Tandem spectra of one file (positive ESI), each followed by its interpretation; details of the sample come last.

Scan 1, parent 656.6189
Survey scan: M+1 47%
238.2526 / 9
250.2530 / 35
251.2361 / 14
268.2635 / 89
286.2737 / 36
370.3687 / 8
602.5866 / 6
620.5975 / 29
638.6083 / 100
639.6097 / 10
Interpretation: [M+H]+ of Cer 40:0;O4, C40H81NO5. (p = 0.96). Eluted at 17.3 min. Energy setting: 30.
Peak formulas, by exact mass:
- 238.2526 C16H32N+
- 250.2530 C17H32N+
- 251.2361 C17H31O+
- 268.2635 C17H34NO+
- 286.2737 C17H36NO2+
- 602.5866 C40H76NO2+ (3 H2O lost)
- 620.5975 C40H78NO3+ (2 H2O lost)
- 638.6083 C40H80NO4+ (H2O lost)

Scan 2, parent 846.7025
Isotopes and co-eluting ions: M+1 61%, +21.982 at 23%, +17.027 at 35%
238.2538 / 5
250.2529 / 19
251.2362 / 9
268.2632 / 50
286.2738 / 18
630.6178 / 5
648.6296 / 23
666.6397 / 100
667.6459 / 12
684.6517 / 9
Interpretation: C48H96NO10+; most likely C48H95NO10 as [M+H]+. No structure assigned. Class: Sphingolipids. (p = 0.99). Eluted at 17.5 min. Energy setting: 30.
Peak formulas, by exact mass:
- 250.2529 C17H32N+
- 251.2362 C17H31O+
- 268.2632 C17H34NO+
- 286.2738 C17H36NO2+
- 648.6296 C42H82NO3+ (C6H14O7 lost)
- 666.6397 C42H84NO4+ (C6H12O6 lost)

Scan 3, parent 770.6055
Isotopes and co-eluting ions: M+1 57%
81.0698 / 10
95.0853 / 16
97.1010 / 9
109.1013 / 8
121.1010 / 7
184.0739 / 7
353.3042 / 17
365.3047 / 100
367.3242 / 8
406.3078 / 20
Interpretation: Best ion formula, uncertain: C44H85NO7P+. Eluted at 17.4 min. Energy setting: 30.
Peak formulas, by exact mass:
- 81.0698 C6H9+
- 95.0853 C7H11+
- 97.1010 C7H13+
- 109.1013 C8H13+
- 121.1010 C9H13+
- 184.0739 C5H15NO4P+
- 353.3042 C22H41O3+
- 365.3047 C23H41O3+
- 406.3078 C21H45NO4P+

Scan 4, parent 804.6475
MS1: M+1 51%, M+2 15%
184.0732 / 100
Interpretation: C45H91NO8P+; most likely C45H90NO8P as [M+H]+. No structure assigned. Class: Glycerophospholipids. (p = 0.99). Eluted at 17.2 min. Energy setting: 30.
Peak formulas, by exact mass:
- 184.0732 C5H15NO4P+

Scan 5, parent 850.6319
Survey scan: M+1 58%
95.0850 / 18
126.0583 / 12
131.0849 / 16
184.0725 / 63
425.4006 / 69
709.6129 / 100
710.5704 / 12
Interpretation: Ion formula C49H89NO8P+; adduct and structure open. Class: Glycerophospholipids. (p = 0.99). Eluted at 17.7 min. Energy setting: 30.
Peak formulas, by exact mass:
- 95.0850 C7H11+
- 131.0849 C10H11+
- 184.0725 C5H15NO4P+
- 425.4006 C30H51N+•
- 709.6129 C47H81O4+ (C2H8NO4P lost)
- 710.5704 C45H76NO5+ (C4H13O3P lost)

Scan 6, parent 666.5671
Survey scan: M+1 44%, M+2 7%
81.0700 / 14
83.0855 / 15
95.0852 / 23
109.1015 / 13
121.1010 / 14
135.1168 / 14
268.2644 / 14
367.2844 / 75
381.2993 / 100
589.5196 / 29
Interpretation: C40H76NO6+; most likely C40H72O6 as [M+NH4]+. No structure assigned. Class: Glycerolipids. (p = 0.98). Eluted at 17.5 min. Energy setting: 30.
Peak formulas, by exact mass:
- 81.0700 C6H9+
- 83.0855 C6H11+
- 95.0852 C7H11+
- 109.1015 C8H13+
- 121.1010 C9H13+
- 135.1168 C10H15+
- 367.2844 C22H39O4+
- 381.2993 C23H41O4+
- 589.5196 C38H69O4+ (C2H7NO2 lost)

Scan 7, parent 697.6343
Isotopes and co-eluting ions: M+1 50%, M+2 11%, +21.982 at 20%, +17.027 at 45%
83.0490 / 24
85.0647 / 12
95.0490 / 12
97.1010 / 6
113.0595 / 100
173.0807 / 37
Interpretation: Formula C43H84O6 ([M+H]+), rings plus double bonds: 2. No structure assigned. Eluted at 17.3 min. Energy setting: 30.
Peak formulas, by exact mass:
- 83.0490 C5H7O+
- 85.0647 C5H9O+
- 95.0490 C6H7O+
- 97.1010 C7H13+
- 113.0595 C6H9O2+
- 173.0807 C8H13O4+

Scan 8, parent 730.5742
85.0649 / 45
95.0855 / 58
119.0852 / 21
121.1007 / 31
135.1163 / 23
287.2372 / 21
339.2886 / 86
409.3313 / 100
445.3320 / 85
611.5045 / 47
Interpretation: Ion formula C41H81NO7P+; adduct and structure open. Class: Glycerophospholipids. (p = 0.99). Eluted at 17.6 min. Energy setting: 30.
Peak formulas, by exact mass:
- 85.0649 C5H9O+
- 95.0855 C7H11+
- 119.0852 C9H11+
- 121.1007 C9H13+
- 135.1163 C10H15+
- 287.2372 C20H31O+
- 339.2886 C21H39O3+
- 409.3313 C25H45O4+

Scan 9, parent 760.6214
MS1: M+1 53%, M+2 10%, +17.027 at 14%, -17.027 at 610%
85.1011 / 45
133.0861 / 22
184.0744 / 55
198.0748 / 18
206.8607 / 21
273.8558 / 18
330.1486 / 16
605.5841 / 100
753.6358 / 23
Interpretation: Lipid: PC O-35:1 (C43H86NO7P, [M+H]+). Sum composition; the individual chains are not resolved. Eluted at 17.4 min. Energy setting: 30.
Peak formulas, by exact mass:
- 85.1011 C6H13+
- 184.0744 C12H10NO+
- 198.0748 C9H12NO4+
- 605.5841 C40H77O3+ (C3H10NO4P lost)

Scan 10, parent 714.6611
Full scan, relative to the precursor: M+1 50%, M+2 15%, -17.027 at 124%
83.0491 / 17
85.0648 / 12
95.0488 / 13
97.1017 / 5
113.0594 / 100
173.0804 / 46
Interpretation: Formula C43H84O6 ([M+NH4]+), rings plus double bonds: 2. No structure assigned. Eluted at 17.4 min. Energy setting: 30.
Peak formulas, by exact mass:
- 83.0491 C5H7O+
- 85.0648 C5H9O+
- 95.0488 C6H7O+
- 97.1017 C7H13+
- 113.0594 C6H9O2+
- 173.0804 C8H13O4+

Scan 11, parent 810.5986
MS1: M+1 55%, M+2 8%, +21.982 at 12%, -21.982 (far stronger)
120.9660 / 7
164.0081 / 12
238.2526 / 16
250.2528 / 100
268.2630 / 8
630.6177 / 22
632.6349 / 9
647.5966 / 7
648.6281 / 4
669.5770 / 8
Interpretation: [M+Na]+ of PE 39:1, C44H86NO8P. Another ion of the same compound would help confirm this. (p = 0.92). Eluted at 17.7 min. Energy setting: 30.
Peak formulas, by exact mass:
- 164.0081 C2H8NNaO4P+
- 238.2526 C16H32N+
- 250.2528 C17H32N+
- 268.2630 C17H34NO+
- 630.6177 C42H80NO2+ (C2H6NaO6P lost)
- 647.5966 C42H79O4+ (C2H7NNaO4P lost)
- 648.6281 C42H82NO3+ (C2H4NaO5P lost)
- 669.5770 C42H78NaO4+ (C2H8NO4P lost)

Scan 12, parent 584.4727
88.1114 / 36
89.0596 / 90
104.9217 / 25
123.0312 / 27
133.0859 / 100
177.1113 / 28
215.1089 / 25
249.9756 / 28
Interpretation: Ion formula C30H66NO9+; adduct and structure open. Class: Organooxygen compounds. (p = 0.97). Eluted at 17.3 min. Energy setting: 30.
Peak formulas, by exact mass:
- 89.0596 C4H9O2+
- 133.0859 C6H13O3+
- 177.1113 C8H17O4+

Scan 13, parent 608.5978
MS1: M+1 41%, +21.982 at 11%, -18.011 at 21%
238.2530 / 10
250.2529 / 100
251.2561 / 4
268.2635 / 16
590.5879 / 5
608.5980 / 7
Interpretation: Ion formula C39H78NO3+; adduct and structure open. Class: Sphingolipids. (p = 1.00). Eluted at 17.7 min. Energy setting: 30.
Peak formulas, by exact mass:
- 238.2530 C16H32N+
- 250.2529 C17H32N+
- 268.2635 C17H34NO+
- 608.5980 C39H78NO3+ precursor

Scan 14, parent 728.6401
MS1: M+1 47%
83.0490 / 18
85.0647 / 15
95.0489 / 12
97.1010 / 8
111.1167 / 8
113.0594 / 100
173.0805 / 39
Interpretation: Best ion formula, uncertain: C43H86NO7+. (p = 0.81). Eluted at 17.7 min. Energy setting: 30.
Peak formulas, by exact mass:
- 83.0490 C5H7O+
- 85.0647 C5H9O+
- 95.0489 C6H7O+
- 97.1010 C7H13+
- 111.1167 C8H15+
- 113.0594 C6H9O2+
- 173.0805 C8H13O4+

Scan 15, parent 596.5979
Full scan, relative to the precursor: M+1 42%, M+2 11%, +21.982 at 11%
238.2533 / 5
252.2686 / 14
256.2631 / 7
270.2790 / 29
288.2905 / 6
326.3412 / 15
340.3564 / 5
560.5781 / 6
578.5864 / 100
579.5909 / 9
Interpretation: C38H78NO3+; most likely C38H77NO3 as [M+H]+. No structure assigned. Class: Sphingolipids. (p = 1.00). Eluted at 17.6 min. Energy setting: 30.
Peak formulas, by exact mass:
- 238.2533 C16H32N+
- 252.2686 C17H34N+
- 256.2631 C16H34NO+
- 270.2790 C17H36NO+
- 326.3412 C21H44NO+
- 340.3564 C22H46NO+
- 578.5864 C38H76NO2+ (H2O lost)

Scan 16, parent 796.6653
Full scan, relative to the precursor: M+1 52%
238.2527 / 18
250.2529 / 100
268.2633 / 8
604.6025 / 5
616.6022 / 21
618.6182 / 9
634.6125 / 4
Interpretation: C47H90NO8+; most likely C47H89NO8 as [M+H]+. No structure assigned. Class: Sphingolipids. (p = 0.99). Eluted at 17.4 min. Energy setting: 30.
Peak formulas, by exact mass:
- 238.2527 C16H32N+
- 250.2529 C17H32N+
- 268.2633 C17H34NO+
- 604.6025 C40H78NO2+ (C7H12O6 lost)
- 616.6022 C41H78NO2+ (C6H12O6 lost)
- 618.6182 C41H80NO2+ (C6H10O6 lost)
- 634.6125 C41H80NO3+ (C6H10O5 lost)

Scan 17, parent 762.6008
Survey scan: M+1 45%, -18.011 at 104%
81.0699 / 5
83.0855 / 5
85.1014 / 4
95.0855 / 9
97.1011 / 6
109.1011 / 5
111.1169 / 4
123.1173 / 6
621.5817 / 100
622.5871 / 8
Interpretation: Lipid: PE 37:0 (C42H84NO8P, [M+H]+). Eluted at 17.5 min. Energy setting: 30.
Peak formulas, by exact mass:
- 81.0699 C6H9+
- 83.0855 C6H11+
- 85.1014 C6H13+
- 95.0855 C7H11+
- 97.1011 C7H13+
- 109.1011 C8H13+
- 111.1169 C8H15+
- 123.1173 C9H15+
- 621.5817 C40H77O4+ (C2H8NO4P lost)

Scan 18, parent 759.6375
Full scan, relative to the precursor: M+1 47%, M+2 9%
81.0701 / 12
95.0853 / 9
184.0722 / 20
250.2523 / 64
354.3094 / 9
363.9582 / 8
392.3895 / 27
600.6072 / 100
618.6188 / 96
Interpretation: Ion formula C43H88N2O6P+; adduct and structure open. Class: Organic phosphoric acids and derivatives. (p = 1.00). Eluted at 17.5 min. Energy setting: 30.
Peak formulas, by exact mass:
- 81.0701 C6H9+
- 95.0853 C7H11+
- 184.0722 C5H15NO4P+
- 250.2523 C17H32N+
- 600.6072 C41H78NO+ (C2H10NO5P lost)
- 618.6188 C41H80NO2+ (C2H8NO4P lost)

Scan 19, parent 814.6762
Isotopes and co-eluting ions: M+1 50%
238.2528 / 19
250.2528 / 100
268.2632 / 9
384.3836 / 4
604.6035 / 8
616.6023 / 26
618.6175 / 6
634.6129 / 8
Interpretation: [M+H]+ of HexCer 41:1;O3, C47H91NO9. (p = 0.97). Eluted at 17.4 min. Energy setting: 30.
Peak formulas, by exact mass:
- 238.2528 C16H32N+
- 250.2528 C17H32N+
- 268.2632 C17H34NO+
- 384.3836 C24H50NO2+
- 604.6035 C40H78NO2+
- 616.6023 C41H78NO2+ (C6H14O7 lost)
- 618.6175 C41H80NO2+ (C6H12O7 lost)
- 634.6129 C41H80NO3+ (C6H12O6 lost)

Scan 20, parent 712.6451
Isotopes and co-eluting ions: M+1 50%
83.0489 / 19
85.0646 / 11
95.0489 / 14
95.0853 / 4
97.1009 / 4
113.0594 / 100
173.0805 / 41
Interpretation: C43H86NO6+; most likely C43H82O6 as [M+NH4]+. No structure assigned. (p = 0.88). Eluted at 17.3 min. Energy setting: 30.
Peak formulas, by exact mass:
- 83.0489 C5H7O+
- 85.0646 C5H9O+
- 95.0489 C6H7O+
- 95.0853 C7H11+
- 97.1009 C7H13+
- 113.0594 C6H9O2+
- 173.0805 C8H13O4+

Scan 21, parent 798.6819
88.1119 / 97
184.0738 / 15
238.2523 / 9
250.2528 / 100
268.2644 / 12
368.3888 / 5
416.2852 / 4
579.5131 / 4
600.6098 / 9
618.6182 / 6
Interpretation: C47H92NO8+; most likely C47H91NO8 as [M+H]+. No structure assigned. Class: Sphingolipids. (p = 0.96). Eluted at 17.7 min. Energy setting: 30.
Peak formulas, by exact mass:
- 88.1119 C5H14N+
- 238.2523 C16H32N+
- 250.2528 C17H32N+
- 368.3888 C24H50NO+
- 618.6182 C41H80NO2+ (C6H12O6 lost)

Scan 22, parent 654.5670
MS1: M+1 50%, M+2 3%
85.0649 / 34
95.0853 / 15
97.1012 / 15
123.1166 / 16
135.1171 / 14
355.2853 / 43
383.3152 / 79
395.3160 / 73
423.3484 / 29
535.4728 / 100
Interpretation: Ion formula C39H76NO6+; adduct and structure open. Class: Glycerolipids. (p = 0.98). Eluted at 17.5 min. Energy setting: 30.
Peak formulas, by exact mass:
- 85.0649 C5H9O+
- 95.0853 C7H11+
- 97.1012 C7H13+
- 123.1166 C9H15+
- 135.1171 C10H15+
- 383.3152 C23H43O4+
- 395.3160 C24H43O4+
- 535.4728 C37H61NO+•

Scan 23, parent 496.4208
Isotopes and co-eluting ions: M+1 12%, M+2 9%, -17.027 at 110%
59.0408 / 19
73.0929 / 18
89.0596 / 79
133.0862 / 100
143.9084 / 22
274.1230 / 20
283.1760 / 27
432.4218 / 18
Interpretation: C26H58NO7+; most likely C26H54O7 as [M+NH4]+. No structure assigned. (p = 0.92). Eluted at 17.5 min. Energy setting: 30.
Ranked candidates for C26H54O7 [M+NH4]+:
- 3,6,9,12,15,18-Hexaoxadotriacontan-1-ol, CCCCCCCCCCCCCCOCCOCCOCCOCCOCCOCCO (0.20)
- other (0.80)

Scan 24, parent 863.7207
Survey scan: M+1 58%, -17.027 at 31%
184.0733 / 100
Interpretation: Ion formula C48H100N2O8P+; adduct and structure open. (p = 0.97). Eluted at 17.6 min. Energy setting: 30.
Peak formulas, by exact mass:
- 184.0733 C5H15NO4P+

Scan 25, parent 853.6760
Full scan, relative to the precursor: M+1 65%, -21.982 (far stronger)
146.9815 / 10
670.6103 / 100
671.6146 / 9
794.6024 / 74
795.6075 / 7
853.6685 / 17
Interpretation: [M+Na]+ of SM 42:1;O3, C47H95N2O7P. (p = 0.96). Eluted at 17.5 min. Energy setting: 30.
Peak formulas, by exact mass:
- 146.9815 C2H5NaO4P+
- 794.6024 C44H86NNaO7P+ (C3H9N lost)
- 853.6685 C47H95N2NaO7P+ precursor

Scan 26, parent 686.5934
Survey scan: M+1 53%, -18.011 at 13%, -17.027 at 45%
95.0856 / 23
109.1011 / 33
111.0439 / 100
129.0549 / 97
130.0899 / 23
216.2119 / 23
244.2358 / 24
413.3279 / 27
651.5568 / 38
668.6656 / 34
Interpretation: C40H80NO7+; most likely C40H76O7 as [M+NH4]+. No structure assigned. (p = 0.90). Eluted at 17.6 min. Energy setting: 30.
Peak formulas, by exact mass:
- 95.0856 C7H11+
- 109.1011 C8H13+
- 111.0439 C6H7O2+
- 129.0549 C6H9O3+

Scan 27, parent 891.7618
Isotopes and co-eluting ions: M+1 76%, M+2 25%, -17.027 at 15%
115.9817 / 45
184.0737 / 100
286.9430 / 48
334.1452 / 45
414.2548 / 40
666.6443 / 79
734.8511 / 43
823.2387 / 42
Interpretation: Unassigned. Eluted at 17.6 min. Energy setting: 30.

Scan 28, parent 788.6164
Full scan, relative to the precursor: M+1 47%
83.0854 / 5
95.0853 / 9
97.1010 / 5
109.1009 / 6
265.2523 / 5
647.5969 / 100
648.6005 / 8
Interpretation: [M+H]+ of PE 39:1, C44H86NO8P (rule-based lipid annotation). Eluted at 17.7 min. Energy setting: 30.
Peak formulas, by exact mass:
- 83.0854 C6H11+
- 95.0853 C7H11+
- 97.1010 C7H13+
- 109.1009 C8H13+
- 265.2523 C18H33O+
- 647.5969 C42H79O4+ (C2H8NO4P lost)

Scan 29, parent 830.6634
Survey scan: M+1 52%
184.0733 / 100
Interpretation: Ion formula C47H93NO8P+; adduct and structure open. Class: Glycerophospholipids. (p = 1.00). Eluted at 17.5 min. Energy setting: 30.
Peak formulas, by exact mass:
- 184.0733 C5H15NO4P+

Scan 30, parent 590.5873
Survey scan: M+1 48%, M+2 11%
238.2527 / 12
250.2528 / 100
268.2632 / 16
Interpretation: Ion formula C39H76NO2+; adduct and structure open. Class: Sphingolipids. (p = 1.00). Eluted at 17.7 min. Energy setting: 30.
Peak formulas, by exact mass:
- 238.2527 C16H32N+
- 250.2528 C17H32N+
- 268.2632 C17H34NO+

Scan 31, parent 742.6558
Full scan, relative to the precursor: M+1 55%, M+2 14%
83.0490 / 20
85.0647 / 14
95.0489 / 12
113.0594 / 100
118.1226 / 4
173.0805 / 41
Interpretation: Formula C44H87NO7 ([M+H]+), rings plus double bonds: 2. No structure assigned. Eluted at 17.2 min. Energy setting: 30.
Peak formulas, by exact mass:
- 83.0490 C5H7O+
- 85.0647 C5H9O+
- 95.0489 C6H7O+
- 113.0594 C6H9O2+
- 118.1226 C6H16NO+
- 173.0805 C8H13O4+

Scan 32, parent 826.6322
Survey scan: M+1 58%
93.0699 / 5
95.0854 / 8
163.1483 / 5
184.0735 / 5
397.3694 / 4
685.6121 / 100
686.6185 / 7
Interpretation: Lipid: PE 42:3 (C47H88NO8P, [M+H]+). Eluted at 17.7 min. Energy setting: 30.
Peak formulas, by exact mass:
- 93.0699 C7H9+
- 95.0854 C7H11+
- 163.1483 C12H19+
- 685.6121 C45H81O4+ (C2H8NO4P lost)

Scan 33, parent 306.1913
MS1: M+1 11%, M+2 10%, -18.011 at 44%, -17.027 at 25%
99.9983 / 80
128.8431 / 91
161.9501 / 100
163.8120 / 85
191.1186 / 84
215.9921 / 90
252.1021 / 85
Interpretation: No confident match or formula. Eluted at 17.3 min. Energy setting: 30.

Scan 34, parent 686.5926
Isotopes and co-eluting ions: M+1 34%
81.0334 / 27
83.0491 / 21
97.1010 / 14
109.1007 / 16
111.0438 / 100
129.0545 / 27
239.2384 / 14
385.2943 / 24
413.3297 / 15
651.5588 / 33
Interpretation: C40H80NO7+; most likely C40H76O7 as [M+NH4]+. No structure assigned. (p = 0.97). Eluted at 17.2 min. Energy setting: 30.
Peak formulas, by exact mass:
- 81.0334 C5H5O+
- 83.0491 C5H7O+
- 97.1010 C7H13+
- 109.1007 C8H13+
- 111.0438 C6H7O2+
- 129.0545 C6H9O3+
- 385.2943 C22H41O5+
Ranked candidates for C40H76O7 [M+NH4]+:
- CCCCCCCCCCCCCCCCCC(=O)OCC(OC(=O)CCCCCCCCCCCCCCC)C1OCC(O)C1O (in silico) (0.05)
- CCCCCCCCCCCCCCCCCC(=O)OC(COC(=O)CCCCCCCCCCCCCCC)C1OCC(O)C1O (in silico) (0.04)
- CCCCCCCCCCCCCCCCCC(=O)OCC(O)C1OCC(OC(=O)CCCCCCCCCCCCCCC)C1O (0.04)
- other (0.87)

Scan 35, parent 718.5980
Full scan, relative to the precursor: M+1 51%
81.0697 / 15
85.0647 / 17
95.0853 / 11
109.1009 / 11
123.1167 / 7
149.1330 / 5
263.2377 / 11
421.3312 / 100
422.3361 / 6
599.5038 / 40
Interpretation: C44H80NO6+; most likely C44H76O6 as [M+NH4]+. No structure assigned. Class: Glycerolipids. (p = 0.98). Eluted at 17.6 min. Energy setting: 30.
Peak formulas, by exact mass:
- 81.0697 C6H9+
- 85.0647 C5H9O+
- 95.0853 C7H11+
- 109.1009 C8H13+
- 123.1167 C9H15+
- 149.1330 C11H17+
- 421.3312 C26H45O4+
- 599.5038 C39H67O4+ (C5H13NO2 lost)

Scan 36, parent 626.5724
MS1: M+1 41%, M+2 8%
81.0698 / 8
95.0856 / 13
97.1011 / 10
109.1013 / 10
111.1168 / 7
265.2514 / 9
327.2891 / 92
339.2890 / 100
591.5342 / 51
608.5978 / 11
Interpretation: [M+NH4]+ of DG 17:0_18:1, C38H72O5 (rule-based lipid annotation). Eluted at 17.4 min. Energy setting: 30.
Peak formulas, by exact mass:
- 81.0698 C6H9+
- 95.0856 C7H11+
- 97.1011 C7H13+
- 109.1013 C8H13+
- 111.1168 C8H15+
- 265.2514 C18H33O+
- 327.2891 C20H39O3+
- 339.2890 C21H39O3+
- 591.5342 C38H71O4+ (H2O + NH3 lost)

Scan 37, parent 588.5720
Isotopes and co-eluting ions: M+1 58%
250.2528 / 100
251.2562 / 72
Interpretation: [M+H-H2O]+ of Cer 39:2;O2, C39H75NO3. (p = 0.94). Eluted at 17.3 min. Energy setting: 30.
Peak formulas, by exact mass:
- 250.2528 C17H32N+

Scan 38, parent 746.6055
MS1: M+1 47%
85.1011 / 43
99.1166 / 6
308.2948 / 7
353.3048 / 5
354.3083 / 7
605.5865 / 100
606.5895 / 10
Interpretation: Ion formula C42H85NO7P+; adduct and structure open. Class: Glycerophospholipids. (p = 1.00). Eluted at 17.4 min. Energy setting: 30.
Peak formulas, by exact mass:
- 85.1011 C6H13+
- 99.1166 C7H15+
- 308.2948 C20H38NO+
- 353.3048 C22H41O3+
- 605.5865 C40H77O3+ (C2H8NO4P lost)

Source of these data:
Source: Caenorhabditis elegans
Mass spectrometer: Thermo Orbitrap ID-X Tribrid
This injection: genotype: wild type; method: positive mode lipidomics, C18; material: whole worms (day 1 adults); medium: NGM plates with OP50, 51 mM NaCl; time: day 1 adult; chromatography: Reversed phase; Thermo Accucore Vanquish C18+ UHPLC (100 x 2.1mm, 1.5um)
Study: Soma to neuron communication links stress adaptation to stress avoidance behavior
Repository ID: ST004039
